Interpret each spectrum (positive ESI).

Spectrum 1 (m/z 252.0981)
strong (>30%): 146.071 [C8H8N3+] 174.067 [C9H8N3O+] 206.093 [C10H12N3O2+]
medium (5-30%): 97.029 [C5H5O2+] 110.071 [C5H8N3+] 130.050 [C5H8NO3+] 188.082 [C10H10N3O+] 216.075 216.123 234.094 234.134
weak (<5%): 102.055 146.045 [C5H8NO4+] 168.066 [C8H10NO3+]
Ion C11H14N3O4+, likely [M+H]+ of C11H13N3O4; structure open. (p = 0.80). Retention 0.3 min.

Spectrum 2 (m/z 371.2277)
strong (>30%): 89.060 [C4H9O2+] 133.086 [C6H13O3+]
medium (5-30%): 177.112 [C8H17O4+]
weak (<5%): 59.925 87.044 109.065 144.911 186.833
Ion formula C16H35O9+; adduct and structure open. (p = 0.99). Retention 2.3 min.

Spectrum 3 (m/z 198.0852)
strong (>30%): 138.053 [C5H9NNaO2+] 153.064 [C5H10N2NaO2+] 181.059 [C6H10N2NaO3+] 198.085 [C6H13N3NaO3+ (precursor)]
medium (5-30%): 137.069 [C5H10N2NaO+] 152.082 155.079 [C5H12N2NaO2+]
weak (<5%): 85.029 92.047 [C4H7NNa+] 110.071 142.035 164.032 170.030 180.075 [C6H11N3NaO2+]
Putatively Citrulline (C6H13N3O3, [M+Na]+): N=C(O)NCCCC(N)C(=O)O. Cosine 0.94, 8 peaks. Retention 0.2 min.

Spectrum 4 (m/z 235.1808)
strong (>30%): 86.097 [C5H12N+]
medium (5-30%): 78.082 161.060 173.081 217.050 235.181 [C14H23N2O+ (precursor)]
weak (<5%): 103.085 123.081 147.081
Ion C14H23N2O+, likely [M+H]+ of C14H22N2O; structure open. (p = 0.95). Retention 2.2 min.

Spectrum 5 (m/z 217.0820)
strong (>30%): 84.045 [C4H6NO+] 106.050 [C3H8NO3+]
medium (5-30%): 60.045 [C2H6NO+] 70.066 [C4H8N+] 88.040 [C3H6NO2+] 116.034 [C4H6NO3+] 126.055 [C6H8NO2+] 199.071 [C8H11N2O4+] 217.083 [C8H13N2O5+ (precursor)]
weak (<5%): 72.081 116.071 128.951 154.050 171.076 [C7H11N2O3+]
Ion formula C8H13N2O5+; adduct and structure open. (p = 1.00). Retention 0.3 min.

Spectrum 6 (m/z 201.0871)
strong (>30%): 84.045 [C4H6NO+] 90.055 [C3H8NO2+]
medium (5-30%): 155.081 [C7H11N2O2+] 201.088 [C8H13N2O4+ (precursor)]
weak (<5%): 70.066 95.049 95.086 109.065 110.061 127.076 155.070 183.077 183.103 192.832
Ion formula C8H13N2O4+; adduct and structure open. (p = 1.00). Retention 0.4 min.

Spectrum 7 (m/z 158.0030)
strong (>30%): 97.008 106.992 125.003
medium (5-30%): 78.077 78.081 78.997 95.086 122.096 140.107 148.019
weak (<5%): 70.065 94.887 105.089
No confident match or formula. Retention 2.0 min.

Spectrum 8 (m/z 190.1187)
strong (>30%): 56.965 70.066 [C4H8N+] 115.087 [C5H11N2O+] 150.007 173.092 [C7H13N2O3+] 180.018
medium (5-30%): 84.960 100.007 116.070 [C5H10NO2+] 118.018 127.087 [C6H11N2O+] 159.992 162.007 172.108 [C7H14N3O2+]
Ion C7H16N3O3+, likely [M+H]+ of C7H15N3O3; structure open. (p = 0.99). Retention 0.2 min.
Structure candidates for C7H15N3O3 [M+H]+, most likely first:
- 0.20 2-amino-5-[(2-aminoacetyl)amino]pentanoic acid, NCC(=O)NCCCC(N)C(=O)O
- 0.07 5-amino-2-[(2-aminoacetyl)amino]pentanoic acid, NCCCC(NC(=O)CN)C(=O)O (in silico)
- 0.73 none of these

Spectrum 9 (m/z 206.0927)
strong (>30%): 146.071 [C8H8N3+] 188.082 [C10H10N3O+] 206.090
medium (5-30%): 76.076 86.096 125.060 [C7H9O2+] 128.107 171.066 174.078 188.128
weak (<5%): 95.061 142.123 162.103 [C9H12N3+] 174.113
Ion C10H12N3O2+, likely [M+H]+ of C10H11N3O2; structure open. (p = 0.76). Retention 0.4 min.

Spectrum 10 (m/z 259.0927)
strong (>30%): 84.045 [C4H6NO+] 130.050 [C5H8NO3+]
medium (5-30%): 148.061 [C5H10NO4+] 241.082 [C10H13N2O5+]
weak (<5%): 52.955 102.055 [C4H8NO2+] 127.051 129.066 162.170 167.082 195.077 [C9H11N2O3+] 240.301 259.091 [C10H15N2O6+ (precursor)]
Ion formula C10H15N2O6+; adduct and structure open. Likely class: Carboxylic acids and derivatives. (p = 1.00). Retention 0.4 min.

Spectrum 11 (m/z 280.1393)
strong (>30%): 216.124 [C10H18NO4+] 244.118 [C11H18NO5+] 262.129 [C11H20NO6+]
medium (5-30%): 70.065 [C4H8N+] 72.081 [C4H10N+] 84.081 [C5H10N+] 118.086 [C5H12NO2+] 120.081 [C8H10N+] 127.039 [C6H7O3+] 130.050 [C5H8NO3+] 130.086 [C6H12NO2+] 150.091 [C9H12NO+] 196.097 [C10H14NO3+] 198.112 [C10H16NO3+]
Ion C11H22NO7+, likely [M+H]+ of C11H21NO7; structure open. (p = 0.97). Retention 0.3 min.
Structure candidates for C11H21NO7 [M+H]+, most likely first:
- 0.12 CC(C)C(NCC(=O)C(O)C(O)C(O)CO)C(=O)O
- 0.08 N-(1-Deoxy-1-fructosyl)valine, CC(C)C(NCC1(O)OC(CO)C(O)C1O)C(=O)O
- 0.06 N-(1-deoxy-fructopyranos-1-yl)-valine betaine, CC(C)C(NCC1(O)OCC(O)C(O)C1O)C(=O)O
- 0.05 CC(C)C(NC(C=O)C(O)C(O)C(O)CO)C(=O)O
- 0.69 none of these

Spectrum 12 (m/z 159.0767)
strong (>30%): 70.066 [C4H8N+] 113.071 [C5H9N2O+]
medium (5-30%): 114.055 [C5H8NO2+] 159.077 [C6H11N2O3+ (precursor)]
weak (<5%): 72.081 85.059 86.060 [C4H8NO+] 96.045 97.076 112.967 115.087 [C5H11N2O+] 116.071 131.019 133.035
Ion formula C6H11N2O3+; adduct and structure open. Likely class: Carboxylic acids and derivatives. (p = 1.00). Retention 0.3 min.

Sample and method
Organism or sample type: Homo sapiens
Acquired on: Q Exactive
This injection: material: skin swab
Title: Pharm vs Control Skin study
Tags: Skin, Metabolomics, Drugs
